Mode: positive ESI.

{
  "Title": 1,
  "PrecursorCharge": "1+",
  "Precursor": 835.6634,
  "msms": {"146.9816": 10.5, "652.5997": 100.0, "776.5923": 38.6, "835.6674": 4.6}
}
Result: [M+Na]+ of SM 42:2;O2, C47H93N2O6P. Estimated probability 0.95. tR 23.4 min.

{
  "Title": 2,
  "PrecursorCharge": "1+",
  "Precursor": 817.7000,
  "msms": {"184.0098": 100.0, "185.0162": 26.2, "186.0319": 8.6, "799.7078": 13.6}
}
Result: No confident match or formula. tR 23.6 min.

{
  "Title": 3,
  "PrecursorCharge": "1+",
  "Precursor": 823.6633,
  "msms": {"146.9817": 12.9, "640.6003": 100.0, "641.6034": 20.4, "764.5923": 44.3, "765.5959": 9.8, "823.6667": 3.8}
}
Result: C46H93N2NaO6P+; most likely C46H93N2O6P as [M+Na]+. No structure assigned. Estimated probability 0.91. tR 23.7 min.

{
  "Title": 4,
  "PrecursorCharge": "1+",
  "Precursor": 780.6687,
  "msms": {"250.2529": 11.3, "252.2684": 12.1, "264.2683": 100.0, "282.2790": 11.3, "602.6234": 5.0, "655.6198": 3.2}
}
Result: C47H90NO7+; most likely C47H91NO8 as [M+H-H2O]+. No structure assigned. Class: Sphingolipids. Estimated probability 0.99. tR 24.0 min.

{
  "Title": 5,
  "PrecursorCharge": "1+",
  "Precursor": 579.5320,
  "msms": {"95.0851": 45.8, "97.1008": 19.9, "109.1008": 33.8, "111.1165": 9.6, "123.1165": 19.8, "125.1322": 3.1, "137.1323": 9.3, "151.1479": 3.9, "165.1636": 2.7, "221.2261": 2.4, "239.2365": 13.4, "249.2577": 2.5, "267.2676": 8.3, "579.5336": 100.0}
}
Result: Composition C37H71O4+; not identified further. Class: Glycerolipids. Estimated probability 1.00. tR 24.2 min.

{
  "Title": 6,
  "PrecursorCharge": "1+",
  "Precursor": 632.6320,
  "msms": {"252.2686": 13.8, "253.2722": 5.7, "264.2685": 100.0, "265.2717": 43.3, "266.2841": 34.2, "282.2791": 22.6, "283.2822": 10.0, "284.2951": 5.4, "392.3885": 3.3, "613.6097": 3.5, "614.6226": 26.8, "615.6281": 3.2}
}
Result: Head-group and chain ions give ceramide: Cer 18:1;O2/24:0, C42H83NO3, [M+H-H2O]+. tR 24.3 min.

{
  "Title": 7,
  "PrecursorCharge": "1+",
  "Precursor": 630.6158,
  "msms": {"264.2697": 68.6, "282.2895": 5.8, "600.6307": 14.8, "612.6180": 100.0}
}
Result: Cer 18:1;O2/24:1, C42H81NO3, [M+H-H2O]+; ceramide by its class-specific fragments. Double-bond positions are not determined. tR 24.4 min.

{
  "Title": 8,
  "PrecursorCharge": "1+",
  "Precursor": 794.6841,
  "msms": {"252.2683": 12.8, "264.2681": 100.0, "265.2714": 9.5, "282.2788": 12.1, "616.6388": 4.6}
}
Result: C48H92NO7+; most likely C48H93NO8 as [M+H-H2O]+. No structure assigned. Class: Sphingolipids. Estimated probability 0.99. tR 24.4 min.

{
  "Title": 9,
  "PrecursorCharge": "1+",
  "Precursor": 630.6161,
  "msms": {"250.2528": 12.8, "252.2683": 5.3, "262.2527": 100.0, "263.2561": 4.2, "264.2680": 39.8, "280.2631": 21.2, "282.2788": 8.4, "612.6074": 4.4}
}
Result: ceramide; Cer 42:2;O2; C42H81NO3; [M+H-H2O]+. tR 24.5 min.

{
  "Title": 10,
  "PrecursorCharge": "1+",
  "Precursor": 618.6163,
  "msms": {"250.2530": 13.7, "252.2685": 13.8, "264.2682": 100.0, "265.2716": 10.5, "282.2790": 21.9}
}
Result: Composition C41H80NO2+; not identified further. Estimated probability 1.00. tR 24.8 min.

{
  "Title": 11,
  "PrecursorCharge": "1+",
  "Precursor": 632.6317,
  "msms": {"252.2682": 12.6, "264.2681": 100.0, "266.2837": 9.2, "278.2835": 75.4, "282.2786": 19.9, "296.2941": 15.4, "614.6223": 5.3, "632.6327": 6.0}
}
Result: Composition C42H82NO2+; not identified further. Class: Sphingolipids. Estimated probability 1.00. tR 25.1 min.

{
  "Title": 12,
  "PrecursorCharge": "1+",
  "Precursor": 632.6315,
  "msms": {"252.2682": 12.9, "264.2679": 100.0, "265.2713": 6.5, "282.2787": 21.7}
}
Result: Fragments are those of a ceramide. Mass fits Cer 18:1;O2/24:0, C42H83NO3, as [M+H-H2O]+. tR 25.2 min.

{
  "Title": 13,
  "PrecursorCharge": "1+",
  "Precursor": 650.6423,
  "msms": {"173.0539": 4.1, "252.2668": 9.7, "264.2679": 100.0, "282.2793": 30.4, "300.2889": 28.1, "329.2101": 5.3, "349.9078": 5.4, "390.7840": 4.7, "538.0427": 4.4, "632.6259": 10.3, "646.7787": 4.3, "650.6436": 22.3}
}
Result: [M+H]+ of Cer 18:1;O2/24:0, C42H83NO3 (rule-based lipid annotation). tR 25.2 min.

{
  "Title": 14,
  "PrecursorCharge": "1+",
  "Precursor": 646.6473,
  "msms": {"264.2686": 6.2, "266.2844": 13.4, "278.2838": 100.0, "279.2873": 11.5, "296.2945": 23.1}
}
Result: Composition C43H84NO2+; not identified further. Class: Sphingolipids. Estimated probability 0.99. tR 25.4 min.

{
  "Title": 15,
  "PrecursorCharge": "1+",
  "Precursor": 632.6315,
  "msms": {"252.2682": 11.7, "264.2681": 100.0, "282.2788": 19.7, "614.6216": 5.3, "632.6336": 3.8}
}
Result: Lipid: Cer 18:1;O2/24:0 (C42H83NO3, [M+H-H2O]+). tR 25.4 min.

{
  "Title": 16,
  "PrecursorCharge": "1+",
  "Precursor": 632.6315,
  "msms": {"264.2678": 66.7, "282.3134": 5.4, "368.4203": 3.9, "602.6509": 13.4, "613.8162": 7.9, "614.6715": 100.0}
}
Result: Fragments are those of a ceramide. Mass fits Cer 18:1;O2/24:0, C42H83NO3, as [M+H-H2O]+. Double-bond positions are not determined. tR 25.4 min.

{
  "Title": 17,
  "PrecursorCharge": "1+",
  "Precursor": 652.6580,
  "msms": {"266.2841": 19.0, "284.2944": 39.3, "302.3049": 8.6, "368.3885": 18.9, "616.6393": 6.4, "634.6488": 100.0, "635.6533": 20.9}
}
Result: C42H85NO3, seen as [M+H]+: Cer 42:0;O2. Belongs to ceramide. tR 25.5 min.

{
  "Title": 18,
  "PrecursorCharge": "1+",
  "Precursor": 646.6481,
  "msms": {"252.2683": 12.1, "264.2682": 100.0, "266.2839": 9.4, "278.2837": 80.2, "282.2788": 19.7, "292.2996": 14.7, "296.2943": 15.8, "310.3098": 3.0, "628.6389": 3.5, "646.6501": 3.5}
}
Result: Lipid: Cer 43:1;O2 (C43H85NO3, [M+H-H2O]+). tR 25.6 min.

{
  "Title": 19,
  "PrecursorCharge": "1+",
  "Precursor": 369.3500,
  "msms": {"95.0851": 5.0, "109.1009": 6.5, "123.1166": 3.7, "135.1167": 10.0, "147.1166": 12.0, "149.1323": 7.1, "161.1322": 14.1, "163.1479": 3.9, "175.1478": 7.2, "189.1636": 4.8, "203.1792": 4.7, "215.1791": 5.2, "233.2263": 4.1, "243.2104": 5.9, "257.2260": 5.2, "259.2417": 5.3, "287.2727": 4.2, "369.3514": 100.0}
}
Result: Composition C27H45+; not identified further. Estimated probability 1.00. tR 25.7 min.

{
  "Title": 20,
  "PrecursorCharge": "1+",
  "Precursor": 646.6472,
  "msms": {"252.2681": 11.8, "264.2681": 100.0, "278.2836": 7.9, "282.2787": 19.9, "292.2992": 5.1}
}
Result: Lipid: Cer 18:1;O2/25:0 (C43H85NO3, [M+H-H2O]+). tR 25.7 min.

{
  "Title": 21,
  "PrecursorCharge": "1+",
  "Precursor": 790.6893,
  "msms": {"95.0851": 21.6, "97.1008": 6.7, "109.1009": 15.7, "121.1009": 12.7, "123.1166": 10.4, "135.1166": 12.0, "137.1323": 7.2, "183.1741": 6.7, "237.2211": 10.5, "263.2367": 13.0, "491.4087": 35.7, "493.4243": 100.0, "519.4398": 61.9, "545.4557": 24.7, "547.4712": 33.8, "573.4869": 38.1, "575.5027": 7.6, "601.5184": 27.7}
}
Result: Level 3: TG 46:3 | C49H88O6 | [M+NH4]+. tR 26.0 min.

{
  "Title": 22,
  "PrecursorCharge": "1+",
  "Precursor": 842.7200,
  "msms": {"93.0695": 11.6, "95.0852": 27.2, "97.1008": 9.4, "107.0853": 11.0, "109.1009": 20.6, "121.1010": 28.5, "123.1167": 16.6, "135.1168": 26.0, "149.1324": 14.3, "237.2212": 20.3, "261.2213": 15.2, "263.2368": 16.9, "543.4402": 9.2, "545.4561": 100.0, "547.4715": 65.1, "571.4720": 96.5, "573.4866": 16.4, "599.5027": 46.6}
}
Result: Lipid: TG 50:5 (C53H92O6, [M+NH4]+). tR 26.2 min.

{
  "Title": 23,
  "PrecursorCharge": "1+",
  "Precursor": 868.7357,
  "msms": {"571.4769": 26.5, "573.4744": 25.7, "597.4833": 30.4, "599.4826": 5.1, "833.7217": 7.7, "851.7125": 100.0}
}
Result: Composition C55H98NO6+; not identified further. Estimated probability 0.95. tR 26.3 min.

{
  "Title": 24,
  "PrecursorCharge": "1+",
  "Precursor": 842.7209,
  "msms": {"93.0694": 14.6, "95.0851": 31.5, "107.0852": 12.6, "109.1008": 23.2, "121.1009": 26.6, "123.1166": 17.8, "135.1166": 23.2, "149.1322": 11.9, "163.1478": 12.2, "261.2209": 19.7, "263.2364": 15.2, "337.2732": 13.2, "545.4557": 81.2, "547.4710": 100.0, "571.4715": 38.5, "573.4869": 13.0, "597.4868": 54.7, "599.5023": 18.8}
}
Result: Level 3: TG 50:5 | C53H92O6 | [M+NH4]+. tR 26.3 min.

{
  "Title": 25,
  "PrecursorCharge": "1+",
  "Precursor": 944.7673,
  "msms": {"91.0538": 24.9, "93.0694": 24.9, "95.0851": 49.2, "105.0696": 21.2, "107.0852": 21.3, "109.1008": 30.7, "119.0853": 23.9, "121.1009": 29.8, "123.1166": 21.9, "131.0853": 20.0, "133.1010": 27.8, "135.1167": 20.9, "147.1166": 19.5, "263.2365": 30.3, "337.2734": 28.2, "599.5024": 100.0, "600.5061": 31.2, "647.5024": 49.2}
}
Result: [M+NH4]+ of TG 58:10, C61H98O6 (rule-based lipid annotation). tR 26.4 min.

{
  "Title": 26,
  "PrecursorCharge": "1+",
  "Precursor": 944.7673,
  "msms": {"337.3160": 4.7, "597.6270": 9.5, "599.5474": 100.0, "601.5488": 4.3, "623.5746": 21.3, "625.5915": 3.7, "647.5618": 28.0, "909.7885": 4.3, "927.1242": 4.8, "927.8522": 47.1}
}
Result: Composition C61H102NO6+; not identified further. Estimated probability 0.92. tR 26.4 min.

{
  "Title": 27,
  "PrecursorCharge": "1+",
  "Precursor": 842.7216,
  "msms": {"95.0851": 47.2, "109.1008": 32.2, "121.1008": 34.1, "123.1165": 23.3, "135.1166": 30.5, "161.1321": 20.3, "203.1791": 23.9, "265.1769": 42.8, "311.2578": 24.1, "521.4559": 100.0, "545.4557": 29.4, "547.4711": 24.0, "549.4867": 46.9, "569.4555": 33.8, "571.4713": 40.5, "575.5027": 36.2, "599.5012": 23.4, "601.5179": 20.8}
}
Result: [M+NH4]+ of TG 50:5, C53H92O6 (rule-based lipid annotation). tR 26.5 min.

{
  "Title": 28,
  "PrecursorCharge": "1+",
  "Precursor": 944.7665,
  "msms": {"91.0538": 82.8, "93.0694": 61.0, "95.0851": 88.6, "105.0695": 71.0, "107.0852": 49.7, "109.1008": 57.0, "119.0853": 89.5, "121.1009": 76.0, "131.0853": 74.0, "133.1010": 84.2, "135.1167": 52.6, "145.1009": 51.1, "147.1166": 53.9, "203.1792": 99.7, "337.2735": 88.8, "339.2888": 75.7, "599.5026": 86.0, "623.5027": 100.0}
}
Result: Lipid: TG 58:10 (C61H98O6, [M+NH4]+). tR 26.5 min.

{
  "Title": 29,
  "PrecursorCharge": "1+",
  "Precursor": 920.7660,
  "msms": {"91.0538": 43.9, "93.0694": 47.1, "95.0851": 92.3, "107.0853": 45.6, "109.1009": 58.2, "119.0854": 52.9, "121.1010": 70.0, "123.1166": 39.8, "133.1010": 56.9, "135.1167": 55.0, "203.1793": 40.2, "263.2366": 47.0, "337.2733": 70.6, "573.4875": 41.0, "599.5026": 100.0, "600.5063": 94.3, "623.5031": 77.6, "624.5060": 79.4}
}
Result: Lipid: TG 56:8 (C59H98O6, [M+NH4]+). tR 26.6 min.

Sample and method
Sample origin: Homo sapiens
Instrument: LTQ Velos ETD
Preparation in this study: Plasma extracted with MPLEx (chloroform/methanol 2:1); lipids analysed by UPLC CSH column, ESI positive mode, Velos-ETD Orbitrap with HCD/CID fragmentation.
Method: LC-MS/MS lipidomics, positive mode
Clinical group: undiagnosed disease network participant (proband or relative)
Material: blood plasma
Project: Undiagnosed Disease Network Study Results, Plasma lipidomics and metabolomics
